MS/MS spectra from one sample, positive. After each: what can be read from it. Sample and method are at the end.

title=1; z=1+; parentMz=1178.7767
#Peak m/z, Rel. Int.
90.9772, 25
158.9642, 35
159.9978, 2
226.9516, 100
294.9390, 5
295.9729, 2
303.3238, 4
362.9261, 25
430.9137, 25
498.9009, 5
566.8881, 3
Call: Unknown. Elutes at 12.4 min.

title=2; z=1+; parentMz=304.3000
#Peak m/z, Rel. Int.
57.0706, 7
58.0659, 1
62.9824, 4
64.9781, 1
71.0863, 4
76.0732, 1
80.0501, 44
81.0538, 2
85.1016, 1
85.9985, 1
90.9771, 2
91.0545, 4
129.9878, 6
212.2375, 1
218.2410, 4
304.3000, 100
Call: [M]+ of C21H38N: Cetylpyridinium, CCCCCCCCCCCCCCCC[n+]1ccccc1, or an isomer much like it. Elutes at 12.4 min.
Peak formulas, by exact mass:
m/z 57.0706 C4H9+
m/z 71.0863 C5H11+
m/z 80.0501 C5H6N+
m/z 91.0545 C7H7+
m/z 304.3000 C21H38N+ precursor
Candidates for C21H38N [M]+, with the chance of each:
Cetylpyridinium, CCCCCCCCCCCCCCCC[n+]1ccccc1, p=0.92
none of these, p=0.08

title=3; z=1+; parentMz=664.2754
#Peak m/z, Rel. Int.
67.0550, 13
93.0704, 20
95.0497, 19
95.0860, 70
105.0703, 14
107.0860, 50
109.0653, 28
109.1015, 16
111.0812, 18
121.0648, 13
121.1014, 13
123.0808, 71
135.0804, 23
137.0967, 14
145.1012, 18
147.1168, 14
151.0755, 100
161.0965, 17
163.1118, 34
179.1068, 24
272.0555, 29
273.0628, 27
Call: The ion is C36H42NO11+. Elutes at 12.5 min.
Peak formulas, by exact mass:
m/z 67.0550 C5H7+
m/z 93.0704 C7H9+
m/z 95.0497 C6H7O+
m/z 95.0860 C7H11+
m/z 105.0703 C8H9+
m/z 107.0860 C8H11+
m/z 109.0653 C7H9O+
m/z 109.1015 C8H13+
m/z 111.0812 C7H11O+
m/z 121.0648 C8H9O+
m/z 121.1014 C9H13+
m/z 123.0808 C8H11O+
m/z 135.0804 C9H11O+
m/z 137.0967 C9H13O+
m/z 145.1012 C11H13+
m/z 147.1168 C11H15+
m/z 151.0755 C9H11O2+
m/z 161.0965 C11H13O+
m/z 163.1118 C11H15O+
m/z 179.1068 C11H15O2+
m/z 272.0555 C14H10NO5+
m/z 273.0628 C14H11NO5+•

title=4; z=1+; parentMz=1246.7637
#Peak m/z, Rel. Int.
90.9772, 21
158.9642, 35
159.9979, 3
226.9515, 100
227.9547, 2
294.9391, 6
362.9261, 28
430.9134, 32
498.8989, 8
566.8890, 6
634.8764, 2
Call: Unassigned. Elutes at 12.5 min.

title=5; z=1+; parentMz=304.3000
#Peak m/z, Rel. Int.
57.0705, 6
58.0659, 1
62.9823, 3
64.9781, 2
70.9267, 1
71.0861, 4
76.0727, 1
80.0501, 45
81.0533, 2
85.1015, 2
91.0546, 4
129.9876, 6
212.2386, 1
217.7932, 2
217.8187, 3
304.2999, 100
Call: [M]+ of C21H38N: Cetylpyridinium, CCCCCCCCCCCCCCCC[n+]1ccccc1, or an isomer much like it. Elutes at 12.5 min.
Peak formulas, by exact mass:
m/z 57.0705 C4H9+
m/z 71.0861 C5H11+
m/z 80.0501 C5H6N+
m/z 91.0546 C7H7+
m/z 304.2999 C21H38N+ precursor
Candidates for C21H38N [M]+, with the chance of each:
Cetylpyridinium, CCCCCCCCCCCCCCCC[n+]1ccccc1, p=0.92
none of these, p=0.08

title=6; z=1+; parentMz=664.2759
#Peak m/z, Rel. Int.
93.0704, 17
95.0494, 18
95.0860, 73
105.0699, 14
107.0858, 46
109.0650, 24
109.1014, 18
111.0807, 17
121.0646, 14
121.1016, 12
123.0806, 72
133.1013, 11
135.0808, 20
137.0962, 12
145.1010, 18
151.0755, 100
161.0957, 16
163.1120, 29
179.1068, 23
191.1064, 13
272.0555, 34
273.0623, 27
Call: The ion is C36H42NO11+. Elutes at 12.6 min.
Peak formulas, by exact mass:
m/z 93.0704 C7H9+
m/z 95.0494 C6H7O+
m/z 95.0860 C7H11+
m/z 105.0699 C8H9+
m/z 107.0858 C8H11+
m/z 109.0650 C7H9O+
m/z 109.1014 C8H13+
m/z 111.0807 C7H11O+
m/z 121.0646 C8H9O+
m/z 121.1016 C9H13+
m/z 123.0806 C8H11O+
m/z 133.1013 C10H13+
m/z 135.0808 C9H11O+
m/z 137.0962 C9H13O+
m/z 145.1010 C11H13+
m/z 151.0755 C9H11O2+
m/z 161.0957 C11H13O+
m/z 163.1120 C11H15O+
m/z 179.1068 C11H15O2+
m/z 191.1064 C12H15O2+
m/z 272.0555 C14H10NO5+

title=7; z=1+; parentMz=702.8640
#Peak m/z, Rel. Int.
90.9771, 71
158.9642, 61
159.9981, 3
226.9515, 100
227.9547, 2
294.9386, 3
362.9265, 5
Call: Unknown. Elutes at 12.6 min.

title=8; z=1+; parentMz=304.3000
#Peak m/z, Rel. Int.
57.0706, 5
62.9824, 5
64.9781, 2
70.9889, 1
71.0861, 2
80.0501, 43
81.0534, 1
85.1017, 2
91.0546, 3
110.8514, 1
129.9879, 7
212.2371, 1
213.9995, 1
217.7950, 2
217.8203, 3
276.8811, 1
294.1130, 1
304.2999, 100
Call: [M]+ of C21H38N: Cetylpyridinium, CCCCCCCCCCCCCCCC[n+]1ccccc1, or an isomer much like it. Elutes at 12.6 min.
Peak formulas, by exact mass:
m/z 57.0706 C4H9+
m/z 71.0861 C5H11+
m/z 80.0501 C5H6N+
m/z 91.0546 C7H7+
m/z 304.2999 C21H38N+ precursor
Candidates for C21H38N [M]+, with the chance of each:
Cetylpyridinium, CCCCCCCCCCCCCCCC[n+]1ccccc1, p=0.91
none of these, p=0.09

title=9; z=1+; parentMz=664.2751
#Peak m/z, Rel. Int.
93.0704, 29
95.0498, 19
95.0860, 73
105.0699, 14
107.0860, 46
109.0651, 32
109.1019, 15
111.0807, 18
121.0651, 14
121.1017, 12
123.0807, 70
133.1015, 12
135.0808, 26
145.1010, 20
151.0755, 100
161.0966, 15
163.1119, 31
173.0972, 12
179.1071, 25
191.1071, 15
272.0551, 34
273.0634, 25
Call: The ion is C36H42NO11+. Elutes at 12.7 min.
Peak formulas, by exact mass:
m/z 93.0704 C7H9+
m/z 95.0498 C6H7O+
m/z 95.0860 C7H11+
m/z 105.0699 C8H9+
m/z 107.0860 C8H11+
m/z 109.0651 C7H9O+
m/z 109.1019 C8H13+
m/z 111.0807 C7H11O+
m/z 121.0651 C8H9O+
m/z 121.1017 C9H13+
m/z 123.0807 C8H11O+
m/z 133.1015 C10H13+
m/z 135.0808 C9H11O+
m/z 145.1010 C11H13+
m/z 151.0755 C9H11O2+
m/z 161.0966 C11H13O+
m/z 163.1119 C11H15O+
m/z 173.0972 C12H13O+
m/z 179.1071 C11H15O2+
m/z 191.1071 C12H15O2+
m/z 272.0551 C14H10NO5+
m/z 273.0634 C14H11NO5+•

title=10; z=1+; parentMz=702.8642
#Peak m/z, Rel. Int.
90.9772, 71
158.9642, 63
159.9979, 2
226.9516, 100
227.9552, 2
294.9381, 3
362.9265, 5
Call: No annotation. Elutes at 12.7 min.

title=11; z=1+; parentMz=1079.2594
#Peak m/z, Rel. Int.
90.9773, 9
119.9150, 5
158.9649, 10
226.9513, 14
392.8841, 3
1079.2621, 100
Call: Unassigned. Elutes at 12.7 min.

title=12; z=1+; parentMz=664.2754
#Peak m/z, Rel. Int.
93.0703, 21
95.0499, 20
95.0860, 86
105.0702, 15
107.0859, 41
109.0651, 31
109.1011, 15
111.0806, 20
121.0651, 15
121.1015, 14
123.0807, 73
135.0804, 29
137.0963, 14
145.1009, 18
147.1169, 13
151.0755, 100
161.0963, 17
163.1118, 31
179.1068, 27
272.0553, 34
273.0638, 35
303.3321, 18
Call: The ion is C36H42NO11+. Elutes at 12.8 min.
Peak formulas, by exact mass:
m/z 93.0703 C7H9+
m/z 95.0499 C6H7O+
m/z 95.0860 C7H11+
m/z 105.0702 C8H9+
m/z 107.0859 C8H11+
m/z 109.0651 C7H9O+
m/z 109.1011 C8H13+
m/z 111.0806 C7H11O+
m/z 121.0651 C8H9O+
m/z 121.1015 C9H13+
m/z 123.0807 C8H11O+
m/z 135.0804 C9H11O+
m/z 137.0963 C9H13O+
m/z 145.1009 C11H13+
m/z 147.1169 C11H15+
m/z 151.0755 C9H11O2+
m/z 161.0963 C11H13O+
m/z 163.1118 C11H15O+
m/z 179.1068 C11H15O2+
m/z 272.0553 C14H10NO5+
m/z 273.0638 C14H11NO5+•

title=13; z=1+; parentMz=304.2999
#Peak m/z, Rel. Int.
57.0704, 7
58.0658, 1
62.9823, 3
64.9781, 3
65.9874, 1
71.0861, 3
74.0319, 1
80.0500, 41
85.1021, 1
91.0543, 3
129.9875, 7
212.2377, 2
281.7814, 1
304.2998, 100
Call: [M]+ of C21H38N: Cetylpyridinium, CCCCCCCCCCCCCCCC[n+]1ccccc1, or an isomer much like it. Elutes at 12.8 min.
Peak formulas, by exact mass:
m/z 57.0704 C4H9+
m/z 71.0861 C5H11+
m/z 80.0500 C5H6N+
m/z 91.0543 C7H7+
m/z 212.2377 C14H30N+ (loss of C7H8)
m/z 304.2998 C21H38N+ precursor
Candidates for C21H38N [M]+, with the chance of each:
Cetylpyridinium, CCCCCCCCCCCCCCCC[n+]1ccccc1, p=0.92
none of these, p=0.08

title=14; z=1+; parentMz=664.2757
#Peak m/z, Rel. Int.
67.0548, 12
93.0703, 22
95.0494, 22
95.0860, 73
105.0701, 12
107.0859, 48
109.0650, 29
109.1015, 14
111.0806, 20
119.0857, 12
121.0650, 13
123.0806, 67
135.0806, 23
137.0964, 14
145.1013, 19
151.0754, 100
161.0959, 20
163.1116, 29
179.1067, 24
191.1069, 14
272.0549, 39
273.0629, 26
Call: The ion is C36H42NO11+. Elutes at 12.9 min.
Peak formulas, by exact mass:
m/z 67.0548 C5H7+
m/z 93.0703 C7H9+
m/z 95.0494 C6H7O+
m/z 95.0860 C7H11+
m/z 105.0701 C8H9+
m/z 107.0859 C8H11+
m/z 109.0650 C7H9O+
m/z 109.1015 C8H13+
m/z 111.0806 C7H11O+
m/z 119.0857 C9H11+
m/z 121.0650 C8H9O+
m/z 123.0806 C8H11O+
m/z 135.0806 C9H11O+
m/z 137.0964 C9H13O+
m/z 145.1013 C11H13+
m/z 151.0754 C9H11O2+
m/z 161.0959 C11H13O+
m/z 163.1116 C11H15O+
m/z 179.1067 C11H15O2+
m/z 191.1069 C12H15O2+
m/z 272.0549 C14H10NO5+
m/z 273.0629 C14H11NO5+•

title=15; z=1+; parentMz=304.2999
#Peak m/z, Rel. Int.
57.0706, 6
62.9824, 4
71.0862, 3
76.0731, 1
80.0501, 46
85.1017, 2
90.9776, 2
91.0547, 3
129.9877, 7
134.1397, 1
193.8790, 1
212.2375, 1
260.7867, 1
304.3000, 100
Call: [M]+ of C21H38N: Cetylpyridinium, CCCCCCCCCCCCCCCC[n+]1ccccc1, or an isomer much like it. Elutes at 12.9 min.
Peak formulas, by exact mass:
m/z 57.0706 C4H9+
m/z 71.0862 C5H11+
m/z 80.0501 C5H6N+
m/z 91.0547 C7H7+
m/z 304.3000 C21H38N+ precursor
Candidates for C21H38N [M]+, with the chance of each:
Cetylpyridinium, CCCCCCCCCCCCCCCC[n+]1ccccc1, p=0.92
none of these, p=0.08

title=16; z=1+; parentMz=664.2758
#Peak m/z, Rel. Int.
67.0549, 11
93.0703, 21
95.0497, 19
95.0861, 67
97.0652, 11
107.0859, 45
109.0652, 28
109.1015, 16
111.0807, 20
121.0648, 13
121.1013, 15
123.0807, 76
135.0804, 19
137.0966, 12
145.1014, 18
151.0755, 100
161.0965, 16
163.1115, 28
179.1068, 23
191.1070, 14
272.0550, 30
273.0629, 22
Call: The ion is C36H42NO11+. Elutes at 13.0 min.
Peak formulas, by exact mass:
m/z 67.0549 C5H7+
m/z 93.0703 C7H9+
m/z 95.0497 C6H7O+
m/z 95.0861 C7H11+
m/z 97.0652 C6H9O+
m/z 107.0859 C8H11+
m/z 109.0652 C7H9O+
m/z 109.1015 C8H13+
m/z 111.0807 C7H11O+
m/z 121.0648 C8H9O+
m/z 121.1013 C9H13+
m/z 123.0807 C8H11O+
m/z 135.0804 C9H11O+
m/z 137.0966 C9H13O+
m/z 145.1014 C11H13+
m/z 151.0755 C9H11O2+
m/z 161.0965 C11H13O+
m/z 163.1115 C11H15O+
m/z 179.1068 C11H15O2+
m/z 191.1070 C12H15O2+
m/z 272.0550 C14H10NO5+
m/z 273.0629 C14H11NO5+•

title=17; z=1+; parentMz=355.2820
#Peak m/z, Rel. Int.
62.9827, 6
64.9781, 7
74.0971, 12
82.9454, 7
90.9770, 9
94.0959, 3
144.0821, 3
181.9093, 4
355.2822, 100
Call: No confident match or formula. Elutes at 13.0 min.

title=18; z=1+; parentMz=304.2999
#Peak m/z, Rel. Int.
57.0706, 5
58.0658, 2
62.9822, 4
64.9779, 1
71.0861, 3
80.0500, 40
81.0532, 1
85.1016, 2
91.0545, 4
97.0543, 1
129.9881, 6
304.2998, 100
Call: [M]+ of C21H38N: Cetylpyridinium, CCCCCCCCCCCCCCCC[n+]1ccccc1, or an isomer much like it. Elutes at 13.0 min.
Peak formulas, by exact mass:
m/z 57.0706 C4H9+
m/z 58.0658 C3H8N+
m/z 71.0861 C5H11+
m/z 80.0500 C5H6N+
m/z 85.1016 C6H13+
m/z 91.0545 C7H7+
m/z 304.2998 C21H38N+ precursor
Candidates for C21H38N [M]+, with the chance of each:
Cetylpyridinium, CCCCCCCCCCCCCCCC[n+]1ccccc1, p=0.93
none of these, p=0.07

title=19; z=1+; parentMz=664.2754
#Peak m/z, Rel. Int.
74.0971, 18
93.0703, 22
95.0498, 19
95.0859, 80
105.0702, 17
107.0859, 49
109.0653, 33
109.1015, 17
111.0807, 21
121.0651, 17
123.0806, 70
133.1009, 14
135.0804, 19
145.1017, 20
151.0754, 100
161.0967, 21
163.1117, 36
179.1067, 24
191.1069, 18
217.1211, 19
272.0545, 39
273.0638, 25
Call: The ion is C36H42NO11+. Elutes at 13.1 min.
Peak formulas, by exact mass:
m/z 74.0971 C4H12N+
m/z 93.0703 C7H9+
m/z 95.0498 C6H7O+
m/z 95.0859 C7H11+
m/z 105.0702 C8H9+
m/z 107.0859 C8H11+
m/z 109.0653 C7H9O+
m/z 109.1015 C8H13+
m/z 111.0807 C7H11O+
m/z 121.0651 C8H9O+
m/z 123.0806 C8H11O+
m/z 133.1009 C10H13+
m/z 135.0804 C9H11O+
m/z 145.1017 C11H13+
m/z 151.0754 C9H11O2+
m/z 161.0967 C11H13O+
m/z 163.1117 C11H15O+
m/z 179.1067 C11H15O2+
m/z 191.1069 C12H15O2+
m/z 273.0638 C14H11NO5+•

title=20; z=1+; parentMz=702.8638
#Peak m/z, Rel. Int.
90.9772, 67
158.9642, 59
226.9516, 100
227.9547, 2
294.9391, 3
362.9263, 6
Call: Unassigned. Elutes at 13.1 min.

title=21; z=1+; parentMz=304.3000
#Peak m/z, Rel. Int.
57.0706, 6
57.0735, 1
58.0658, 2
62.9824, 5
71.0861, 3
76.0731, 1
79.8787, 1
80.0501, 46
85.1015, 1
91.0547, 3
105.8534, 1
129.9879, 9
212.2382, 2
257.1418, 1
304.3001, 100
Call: [M]+ of C21H38N: Cetylpyridinium, CCCCCCCCCCCCCCCC[n+]1ccccc1, or an isomer much like it. Elutes at 13.1 min.
Peak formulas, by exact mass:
m/z 57.0706 C4H9+
m/z 58.0658 C3H8N+
m/z 71.0861 C5H11+
m/z 80.0501 C5H6N+
m/z 91.0547 C7H7+
m/z 212.2382 C14H30N+ (loss of C7H8)
m/z 304.3001 C21H38N+ precursor
Candidates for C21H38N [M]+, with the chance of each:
Cetylpyridinium, CCCCCCCCCCCCCCCC[n+]1ccccc1, p=0.92
none of these, p=0.08

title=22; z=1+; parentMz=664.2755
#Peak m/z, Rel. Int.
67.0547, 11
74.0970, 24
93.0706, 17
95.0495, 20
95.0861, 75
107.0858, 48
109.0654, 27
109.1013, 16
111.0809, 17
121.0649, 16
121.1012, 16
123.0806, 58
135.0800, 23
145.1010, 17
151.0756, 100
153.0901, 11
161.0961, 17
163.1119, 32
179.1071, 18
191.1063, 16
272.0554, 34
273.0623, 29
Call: The ion is C36H42NO11+. Elutes at 13.1 min.
Peak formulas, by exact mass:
m/z 67.0547 C5H7+
m/z 74.0970 C4H12N+
m/z 93.0706 C7H9+
m/z 95.0495 C6H7O+
m/z 95.0861 C7H11+
m/z 107.0858 C8H11+
m/z 109.0654 C7H9O+
m/z 109.1013 C8H13+
m/z 111.0809 C7H11O+
m/z 121.0649 C8H9O+
m/z 121.1012 C9H13+
m/z 123.0806 C8H11O+
m/z 135.0800 C9H11O+
m/z 145.1010 C11H13+
m/z 151.0756 C9H11O2+
m/z 161.0961 C11H13O+
m/z 163.1119 C11H15O+
m/z 179.1071 C11H15O2+
m/z 191.1063 C12H15O2+
m/z 272.0554 C14H10NO5+

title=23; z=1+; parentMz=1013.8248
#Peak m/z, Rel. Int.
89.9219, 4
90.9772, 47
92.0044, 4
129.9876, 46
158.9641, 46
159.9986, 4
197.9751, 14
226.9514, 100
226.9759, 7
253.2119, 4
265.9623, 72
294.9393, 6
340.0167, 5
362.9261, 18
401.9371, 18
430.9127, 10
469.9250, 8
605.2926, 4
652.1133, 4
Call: Not annotated. Elutes at 13.2 min.

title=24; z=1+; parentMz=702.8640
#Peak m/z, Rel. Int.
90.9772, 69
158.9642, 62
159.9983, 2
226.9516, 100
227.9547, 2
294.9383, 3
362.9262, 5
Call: No annotation. Elutes at 13.2 min.

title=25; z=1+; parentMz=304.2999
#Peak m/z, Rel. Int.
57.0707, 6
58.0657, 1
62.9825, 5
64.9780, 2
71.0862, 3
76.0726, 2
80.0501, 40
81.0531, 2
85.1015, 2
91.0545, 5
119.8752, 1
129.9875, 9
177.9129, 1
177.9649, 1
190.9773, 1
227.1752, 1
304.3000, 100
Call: [M]+ of C21H38N: Cetylpyridinium, CCCCCCCCCCCCCCCC[n+]1ccccc1, or an isomer much like it. Elutes at 13.2 min.
Peak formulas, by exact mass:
m/z 57.0707 C4H9+
m/z 71.0862 C5H11+
m/z 80.0501 C5H6N+
m/z 91.0545 C7H7+
m/z 304.3000 C21H38N+ precursor
Candidates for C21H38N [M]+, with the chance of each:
Cetylpyridinium, CCCCCCCCCCCCCCCC[n+]1ccccc1, p=0.92
none of these, p=0.08

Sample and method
Mass spectrometer: Q Exactive HF
Preparation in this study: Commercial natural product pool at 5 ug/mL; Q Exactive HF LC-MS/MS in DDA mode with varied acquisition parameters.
Dose: 5 ug/mL
Method: DDA, isolation window setting 2
Material: commercial natural products pool
Dataset: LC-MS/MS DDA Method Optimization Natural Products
